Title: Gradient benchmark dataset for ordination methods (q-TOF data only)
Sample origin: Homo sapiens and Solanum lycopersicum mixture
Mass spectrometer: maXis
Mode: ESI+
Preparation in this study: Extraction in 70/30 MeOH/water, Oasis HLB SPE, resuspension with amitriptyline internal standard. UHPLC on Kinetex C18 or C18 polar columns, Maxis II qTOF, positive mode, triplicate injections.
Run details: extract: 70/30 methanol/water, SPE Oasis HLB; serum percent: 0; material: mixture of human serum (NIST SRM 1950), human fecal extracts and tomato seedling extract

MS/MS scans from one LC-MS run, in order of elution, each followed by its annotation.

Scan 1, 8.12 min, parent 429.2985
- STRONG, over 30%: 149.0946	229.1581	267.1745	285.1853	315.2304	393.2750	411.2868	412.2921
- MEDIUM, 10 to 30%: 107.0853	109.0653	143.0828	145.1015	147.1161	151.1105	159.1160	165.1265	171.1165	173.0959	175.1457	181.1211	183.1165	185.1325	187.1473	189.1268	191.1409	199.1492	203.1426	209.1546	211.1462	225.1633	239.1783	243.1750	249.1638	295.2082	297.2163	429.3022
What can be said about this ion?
Ion C27H41O4+, likely [M+H]+ of C27H40O4; structure open.
Possible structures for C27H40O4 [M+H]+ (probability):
- CC1CCC2(OC1)OC1CC3C4=C(CC(=O)C3(C)C1C2C)C1(C)CCC(O)CC1CC4 0.17
- not listed 0.83
Peak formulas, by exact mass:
- 107.0853: C8H11+
- 109.0653: C7H9O+
- 145.1015: C11H13+
- 147.1161: C11H15+
- 151.1105: C10H15O+
- 159.1160: C12H15+
- 165.1265: C11H17O+
- 171.1165: C13H15+
- 173.0959: C12H13O+
- 181.1211: C11H17O2+
- 183.1165: C14H15+
- 185.1325: C14H17+
- 187.1473: C14H19+
- 189.1268: C13H17O+
- 203.1426: C14H19O+
- 225.1633: C17H21+
- 229.1581: C16H21O+
- 239.1783: C18H23+
- 267.1745: C19H23O+
- 285.1853: C19H25O2+
- 315.2304: C21H31O2+
- 411.2868: C27H39O3+ (loss of H2O)
- 429.3022: precursor

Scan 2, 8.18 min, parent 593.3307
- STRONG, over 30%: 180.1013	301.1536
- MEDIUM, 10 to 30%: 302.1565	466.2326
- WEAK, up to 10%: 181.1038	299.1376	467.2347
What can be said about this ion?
Ion C33H45N4O6+, likely [M+H]+ of C33H44N4O6; structure open.
Possible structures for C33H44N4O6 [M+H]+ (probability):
- Urobilinogen, CCC1=C(C)C(Cc2[nH]c(Cc3[nH]c(CC4NC(=O)C(C)=C4CC)c(C)c3CCC(=O)O)c(CCC(=O)O)c2C)NC1=O 0.30
- not listed 0.70
Peak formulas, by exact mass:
- 180.1013: C10H14NO2+
- 299.1376: C17H19N2O3+
- 301.1536: C17H21N2O3+
- 466.2326: C26H32N3O5+

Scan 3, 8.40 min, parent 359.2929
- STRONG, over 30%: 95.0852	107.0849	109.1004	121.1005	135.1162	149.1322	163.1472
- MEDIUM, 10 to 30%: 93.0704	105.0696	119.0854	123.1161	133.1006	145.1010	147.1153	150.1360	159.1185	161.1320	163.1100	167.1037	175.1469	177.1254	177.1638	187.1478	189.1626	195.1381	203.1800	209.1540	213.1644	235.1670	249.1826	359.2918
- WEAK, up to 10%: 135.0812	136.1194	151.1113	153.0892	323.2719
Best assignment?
The ion is C24H39O2+.
Peak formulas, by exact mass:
- 93.0704: C7H9+
- 95.0852: C7H11+
- 105.0696: C8H9+
- 107.0849: C8H11+
- 109.1004: C8H13+
- 119.0854: C9H11+
- 121.1005: C9H13+
- 123.1161: C9H15+
- 133.1006: C10H13+
- 135.1162: C10H15+
- 145.1010: C11H13+
- 149.1322: C11H17+
- 151.1113: C10H15O+
- 161.1320: C12H17+
- 163.1472: C12H19+
- 175.1469: C13H19+
- 177.1638: C13H21+
- 187.1478: C14H19+
- 189.1626: C14H21+
- 195.1381: C12H19O2+
- 209.1540: C13H21O2+
- 323.2719: C24H35+ (loss of 2 H2O)
- 359.2918: precursor

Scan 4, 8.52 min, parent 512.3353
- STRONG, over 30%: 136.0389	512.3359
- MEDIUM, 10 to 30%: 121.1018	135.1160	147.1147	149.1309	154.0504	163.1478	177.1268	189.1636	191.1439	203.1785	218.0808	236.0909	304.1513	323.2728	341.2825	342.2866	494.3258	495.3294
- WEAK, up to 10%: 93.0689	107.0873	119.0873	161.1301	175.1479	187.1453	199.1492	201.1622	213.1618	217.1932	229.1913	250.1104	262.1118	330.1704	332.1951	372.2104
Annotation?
Ion C31H46NO5+, likely [M+H]+ of C31H45NO5; structure open.
Possible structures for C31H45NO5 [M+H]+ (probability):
- CC(CCC(=O)Nc1ccc(O)c(C(=O)O)c1)C1CCC2C3CCC4CC(O)CCC4(C)C3CCC12C (in silico) 0.20
- CC(CCC(=O)Nc1ccc(O)c(C(=O)O)c1)C1CCC2C3C(O)CC4CCCCC4(C)C3CCC12C 0.05
- not listed 0.75
Peak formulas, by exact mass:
- 93.0689: C7H9+
- 121.1018: C9H13+
- 135.1160: C10H15+
- 136.0389: C7H6NO2+
- 163.1478: C12H19+
- 175.1479: C13H19+
- 177.1268: C12H17O+
- 189.1636: C14H21+
- 203.1785: C15H23+
- 218.0808: C12H12NO3+
- 236.0909: C12H14NO4+
- 323.2728: C24H35+
- 330.1704: C19H24NO4+
- 341.2825: C24H37O+
- 494.3258: C31H44NO4+ (loss of H2O)
- 512.3359: precursor

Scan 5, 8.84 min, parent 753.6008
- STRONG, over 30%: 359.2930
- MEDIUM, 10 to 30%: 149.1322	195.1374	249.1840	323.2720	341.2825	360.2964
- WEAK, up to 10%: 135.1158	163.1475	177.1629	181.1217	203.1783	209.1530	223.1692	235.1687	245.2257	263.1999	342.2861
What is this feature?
The ion is C48H81O6+. Likely class: Steroids and steroid derivatives.
Peak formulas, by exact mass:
- 135.1158: C10H15+
- 149.1322: C11H17+
- 163.1475: C12H19+
- 177.1629: C13H21+
- 181.1217: C11H17O2+
- 195.1374: C12H19O2+
- 203.1783: C15H23+
- 209.1530: C13H21O2+
- 223.1692: C14H23O2+
- 235.1687: C15H23O2+
- 245.2257: C18H29+
- 249.1840: C16H25O2+
- 263.1999: C17H27O2+
- 323.2720: C24H35+
- 341.2825: C24H37O+
- 359.2930: C24H39O2+

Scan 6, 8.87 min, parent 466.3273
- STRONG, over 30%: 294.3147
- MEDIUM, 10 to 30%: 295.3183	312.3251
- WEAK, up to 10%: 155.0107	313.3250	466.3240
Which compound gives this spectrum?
Ion C23H49NO6P+, likely [M+H]+ of C23H48NO6P; structure open. Likely class: Glycerophospholipids.
Possible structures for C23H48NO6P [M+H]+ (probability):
- CCCCCCCCC=CCCCCCCCCNCCOP(=O)(O)OCC(O)CO (in silico) 0.09
- not listed 0.91
Peak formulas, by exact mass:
- 155.0107: C3H8O5P+
- 294.3147: C20H40N+
- 312.3251: C20H42NO+
- 466.3240: precursor

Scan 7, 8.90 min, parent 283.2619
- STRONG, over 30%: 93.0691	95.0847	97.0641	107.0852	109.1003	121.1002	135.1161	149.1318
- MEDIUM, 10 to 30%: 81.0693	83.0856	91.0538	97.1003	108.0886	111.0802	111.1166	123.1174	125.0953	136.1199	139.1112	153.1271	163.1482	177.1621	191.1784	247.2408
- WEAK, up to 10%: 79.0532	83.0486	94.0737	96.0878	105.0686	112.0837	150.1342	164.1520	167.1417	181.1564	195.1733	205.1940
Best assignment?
The ion is C18H35O2+.
Peak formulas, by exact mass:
- 79.0532: C6H7+
- 81.0693: C6H9+
- 83.0486: C5H7O+
- 83.0856: C6H11+
- 91.0538: C7H7+
- 93.0691: C7H9+
- 95.0847: C7H11+
- 97.0641: C6H9O+
- 97.1003: C7H13+
- 107.0852: C8H11+
- 109.1003: C8H13+
- 111.0802: C7H11O+
- 111.1166: C8H15+
- 121.1002: C9H13+
- 123.1174: C9H15+
- 125.0953: C8H13O+
- 135.1161: C10H15+
- 139.1112: C9H15O+
- 149.1318: C11H17+
- 153.1271: C10H17O+
- 167.1417: C11H19O+
- 195.1733: C13H23O+ (loss of C5H12O)
- 205.1940: C15H25+ (loss of C3H10O2)
- 247.2408: C18H31+ (loss of 2 H2O)

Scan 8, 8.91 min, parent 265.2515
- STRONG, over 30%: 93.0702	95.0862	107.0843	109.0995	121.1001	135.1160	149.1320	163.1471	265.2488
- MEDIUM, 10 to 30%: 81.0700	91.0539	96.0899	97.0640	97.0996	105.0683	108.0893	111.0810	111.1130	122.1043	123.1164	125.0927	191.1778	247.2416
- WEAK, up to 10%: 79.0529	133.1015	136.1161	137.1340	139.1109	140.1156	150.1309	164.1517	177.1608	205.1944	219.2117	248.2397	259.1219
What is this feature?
The ion is C18H33O+.
Peak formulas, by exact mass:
- 81.0700: C6H9+
- 91.0539: C7H7+
- 93.0702: C7H9+
- 95.0862: C7H11+
- 97.0640: C6H9O+
- 107.0843: C8H11+
- 111.0810: C7H11O+
- 121.1001: C9H13+
- 123.1164: C9H15+
- 133.1015: C10H13+
- 135.1160: C10H15+
- 139.1109: C9H15O+
- 149.1320: C11H17+
- 163.1471: C12H19+
- 205.1944: C15H25+ (loss of C3H8O)
- 247.2416: C18H31+ (loss of H2O)
- 265.2488: precursor

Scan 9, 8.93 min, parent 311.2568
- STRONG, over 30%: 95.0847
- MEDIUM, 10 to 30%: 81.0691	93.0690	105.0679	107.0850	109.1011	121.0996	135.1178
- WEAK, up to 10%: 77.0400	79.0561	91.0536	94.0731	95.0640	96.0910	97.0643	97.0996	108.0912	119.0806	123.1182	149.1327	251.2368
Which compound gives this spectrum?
The ion is C19H35O3+. Likely class: Fatty Acyls.
Peak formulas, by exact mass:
- 81.0691: C6H9+
- 91.0536: C7H7+
- 93.0690: C7H9+
- 95.0847: C7H11+
- 97.0643: C6H9O+
- 107.0850: C8H11+
- 109.1011: C8H13+
- 149.1327: C11H17+
- 251.2368: C17H31O+ (loss of C2H4O2)

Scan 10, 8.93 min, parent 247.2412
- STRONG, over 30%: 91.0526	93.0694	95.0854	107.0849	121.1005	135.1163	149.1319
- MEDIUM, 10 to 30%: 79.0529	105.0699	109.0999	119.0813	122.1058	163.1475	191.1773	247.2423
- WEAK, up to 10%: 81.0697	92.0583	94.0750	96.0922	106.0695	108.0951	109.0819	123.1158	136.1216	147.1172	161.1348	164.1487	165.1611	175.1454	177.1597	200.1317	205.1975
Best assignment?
The ion is C18H31+.
Peak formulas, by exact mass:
- 81.0697: C6H9+
- 93.0694: C7H9+
- 95.0854: C7H11+
- 105.0699: C8H9+
- 107.0849: C8H11+
- 109.0999: C8H13+
- 121.1005: C9H13+
- 123.1158: C9H15+
- 135.1163: C10H15+
- 147.1172: C11H15+
- 149.1319: C11H17+ (loss of C7H14)
- 163.1475: C12H19+ (loss of C6H12)
- 247.2423: precursor

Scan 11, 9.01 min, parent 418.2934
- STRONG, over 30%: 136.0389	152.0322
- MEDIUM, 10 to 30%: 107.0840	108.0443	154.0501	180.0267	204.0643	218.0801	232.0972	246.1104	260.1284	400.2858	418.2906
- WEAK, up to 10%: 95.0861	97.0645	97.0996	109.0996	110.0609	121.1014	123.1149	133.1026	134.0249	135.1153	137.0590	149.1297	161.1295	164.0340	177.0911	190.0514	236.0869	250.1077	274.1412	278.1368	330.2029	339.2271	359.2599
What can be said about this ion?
The ion is C25H40NO4+. Likely class: Benzene and substituted derivatives.
Peak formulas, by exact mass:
- 95.0861: C7H11+
- 97.0645: C6H9O+
- 108.0443: C6H6NO+
- 121.1014: C9H13+
- 136.0389: C7H6NO2+
- 137.0590: C8H9O2+
- 154.0501: C7H8NO3+
- 164.0340: C8H6NO3+
- 177.0911: C11H13O2+
- 204.0643: C11H10NO3+
- 218.0801: C12H12NO3+
- 232.0972: C13H14NO3+
- 250.1077: C13H16NO4+
- 260.1284: C15H18NO3+
- 278.1368: C15H20NO4+
- 418.2906: precursor

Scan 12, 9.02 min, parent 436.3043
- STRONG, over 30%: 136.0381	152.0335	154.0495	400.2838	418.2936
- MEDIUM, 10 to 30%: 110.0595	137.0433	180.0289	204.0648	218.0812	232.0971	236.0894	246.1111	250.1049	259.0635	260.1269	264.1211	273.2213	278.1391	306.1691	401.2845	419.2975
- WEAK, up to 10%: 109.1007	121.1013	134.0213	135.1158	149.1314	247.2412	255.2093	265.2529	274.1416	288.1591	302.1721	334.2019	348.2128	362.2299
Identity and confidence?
Ion C25H42NO5+, likely [M+H]+ of C25H41NO5; structure open.
Possible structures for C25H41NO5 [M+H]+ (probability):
- CCCCCCC(O)CCCCCCCCCCC(=O)Nc1ccc(O)c(C(=O)O)c1 (in silico) 0.21
- not listed 0.79
Peak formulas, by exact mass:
- 109.1007: C8H13+
- 110.0595: C6H8NO+
- 121.1013: C9H13+
- 135.1158: C10H15+
- 136.0381: C7H6NO2+
- 149.1314: C11H17+
- 152.0335: C7H6NO3+
- 154.0495: C7H8NO3+
- 180.0289: C8H6NO4+
- 204.0648: C11H10NO3+
- 218.0812: C12H12NO3+
- 232.0971: C13H14NO3+
- 247.2412: C18H31+
- 255.2093: C19H27+
- 264.1211: C14H18NO4+
- 265.2529: C18H33O+
- 273.2213: C19H29O+
- 278.1391: C15H20NO4+
- 306.1691: C17H24NO4+
- 334.2019: C19H28NO4+
- 362.2299: C21H32NO4+ (loss of C4H10O)
- 400.2838: C25H38NO3+ (loss of 2 H2O)
- 418.2936: C25H40NO4+ (loss of H2O)

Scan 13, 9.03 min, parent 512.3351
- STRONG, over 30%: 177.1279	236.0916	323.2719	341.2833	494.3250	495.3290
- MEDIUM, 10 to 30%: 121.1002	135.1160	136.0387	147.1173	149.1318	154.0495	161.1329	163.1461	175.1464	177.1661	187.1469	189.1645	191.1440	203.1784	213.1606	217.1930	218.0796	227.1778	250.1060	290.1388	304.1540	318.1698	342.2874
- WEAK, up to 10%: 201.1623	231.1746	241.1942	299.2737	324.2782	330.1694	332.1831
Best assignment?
Ion C31H46NO5+, likely [M+H]+ of C31H45NO5; structure open.
Possible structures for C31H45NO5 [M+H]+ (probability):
- CC(CCC(=O)Nc1ccc(O)c(C(=O)O)c1)C1CCC2C3CCC4CC(O)CCC4(C)C3CCC12C (in silico) 0.17
- CC(CCC(=O)Nc1ccc(O)c(C(=O)O)c1)C1CCC2C3C(O)CC4CCCCC4(C)C3CCC12C 0.06
- not listed 0.77
Peak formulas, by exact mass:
- 121.1002: C9H13+
- 135.1160: C10H15+
- 136.0387: C7H6NO2+
- 147.1173: C11H15+
- 149.1318: C11H17+
- 154.0495: C7H8NO3+
- 161.1329: C12H17+
- 177.1279: C12H17O+
- 187.1469: C14H19+
- 201.1623: C15H21+
- 203.1784: C15H23+
- 218.0796: C12H12NO3+
- 227.1778: C17H23+
- 231.1746: C16H23O+
- 236.0916: C12H14NO4+
- 241.1942: C18H25+
- 250.1060: C13H16NO4+
- 290.1388: C16H20NO4+
- 299.2737: C22H35+
- 304.1540: C17H22NO4+
- 318.1698: C18H24NO4+
- 323.2719: C24H35+
- 330.1694: C19H24NO4+
- 341.2833: C24H37O+
- 494.3250: C31H44NO4+ (loss of H2O)

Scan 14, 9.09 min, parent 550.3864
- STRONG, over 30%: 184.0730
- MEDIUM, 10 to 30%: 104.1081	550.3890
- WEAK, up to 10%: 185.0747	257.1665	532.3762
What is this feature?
lysophosphatidylcholine; LPC 20:1; C28H56NO7P; [M+H]+. Double-bond position and branching are not determined.
Peak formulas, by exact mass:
- 184.0730: C5H15NO4P+
- 532.3762: C28H55NO6P+ (loss of H2O)
- 550.3890: precursor

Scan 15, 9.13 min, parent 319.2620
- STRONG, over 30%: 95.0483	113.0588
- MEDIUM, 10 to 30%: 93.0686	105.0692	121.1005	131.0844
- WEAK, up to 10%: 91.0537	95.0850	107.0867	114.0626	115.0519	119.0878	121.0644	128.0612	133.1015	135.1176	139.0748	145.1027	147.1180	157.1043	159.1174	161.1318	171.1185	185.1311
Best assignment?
The ion is C21H35O2+.
Peak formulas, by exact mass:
- 91.0537: C7H7+
- 95.0483: C6H7O+
- 95.0850: C7H11+
- 105.0692: C8H9+
- 113.0588: C6H9O2+
- 121.0644: C8H9O+
- 121.1005: C9H13+
- 131.0844: C10H11+
- 133.1015: C10H13+
- 139.0748: C8H11O2+
- 161.1318: C12H17+

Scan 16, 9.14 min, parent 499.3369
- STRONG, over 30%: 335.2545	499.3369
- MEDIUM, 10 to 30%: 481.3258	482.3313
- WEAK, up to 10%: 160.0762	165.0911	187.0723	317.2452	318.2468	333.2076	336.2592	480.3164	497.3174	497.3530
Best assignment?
Ion C29H48NaO5+, likely [M+Na]+ of C29H48O5; structure open. Likely class: Prenol lipids.
Possible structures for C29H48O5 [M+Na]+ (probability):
- CC1=C(C)C(=O)C(CCC(C)(O)CCCC(C)CCCC(C)CCCC(C)C(=O)O)=C(C)C1=O 0.20
- Cc1c(C)c2c(c(C)c1O)CCC(C)(CCCC(C)CCCC(C)(O)CCCC(C)C(=O)O)O2 (in silico) 0.14
- not listed 0.66
Peak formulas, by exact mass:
- 165.0911: C10H13O2+
- 187.0723: C10H12NaO2+
- 335.2545: C19H36NaO3+
- 481.3258: C29H46NaO4+ (loss of H2O)
- 499.3369: precursor

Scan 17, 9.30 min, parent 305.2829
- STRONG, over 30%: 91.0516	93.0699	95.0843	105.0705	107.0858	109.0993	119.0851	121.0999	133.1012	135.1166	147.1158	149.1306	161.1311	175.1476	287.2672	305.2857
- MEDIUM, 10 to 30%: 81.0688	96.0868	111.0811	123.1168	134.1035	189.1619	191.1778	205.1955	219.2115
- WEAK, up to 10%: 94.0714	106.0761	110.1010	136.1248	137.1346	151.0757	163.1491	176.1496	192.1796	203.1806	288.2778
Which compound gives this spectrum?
The ion is C21H37O+. This ion alone may not settle the call.
Peak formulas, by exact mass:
- 81.0688: C6H9+
- 93.0699: C7H9+
- 105.0705: C8H9+
- 107.0858: C8H11+
- 111.0811: C7H11O+
- 119.0851: C9H11+
- 121.0999: C9H13+
- 123.1168: C9H15+
- 133.1012: C10H13+
- 135.1166: C10H15+
- 147.1158: C11H15+
- 161.1311: C12H17+
- 175.1476: C13H19+
- 205.1955: C15H25+
- 305.2857: precursor

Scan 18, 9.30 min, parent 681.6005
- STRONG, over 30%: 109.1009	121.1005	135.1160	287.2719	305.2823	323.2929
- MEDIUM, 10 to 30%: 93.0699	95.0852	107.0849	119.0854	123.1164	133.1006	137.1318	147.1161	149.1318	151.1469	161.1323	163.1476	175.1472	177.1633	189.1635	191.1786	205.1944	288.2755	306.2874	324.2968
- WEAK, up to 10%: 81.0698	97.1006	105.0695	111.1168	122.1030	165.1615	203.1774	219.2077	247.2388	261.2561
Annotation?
The ion is C42H81O6+.
Peak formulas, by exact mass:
- 81.0698: C6H9+
- 93.0699: C7H9+
- 95.0852: C7H11+
- 97.1006: C7H13+
- 105.0695: C8H9+
- 107.0849: C8H11+
- 109.1009: C8H13+
- 111.1168: C8H15+
- 119.0854: C9H11+
- 121.1005: C9H13+
- 123.1164: C9H15+
- 133.1006: C10H13+
- 135.1160: C10H15+
- 137.1318: C10H17+
- 147.1161: C11H15+
- 149.1318: C11H17+
- 151.1469: C11H19+
- 161.1323: C12H17+
- 163.1476: C12H19+
- 175.1472: C13H19+
- 177.1633: C13H21+
- 189.1635: C14H21+
- 191.1786: C14H23+
- 205.1944: C15H25+
- 261.2561: C19H33+
- 287.2719: C21H35+
- 305.2823: C21H37O+
- 323.2929: C21H39O2+
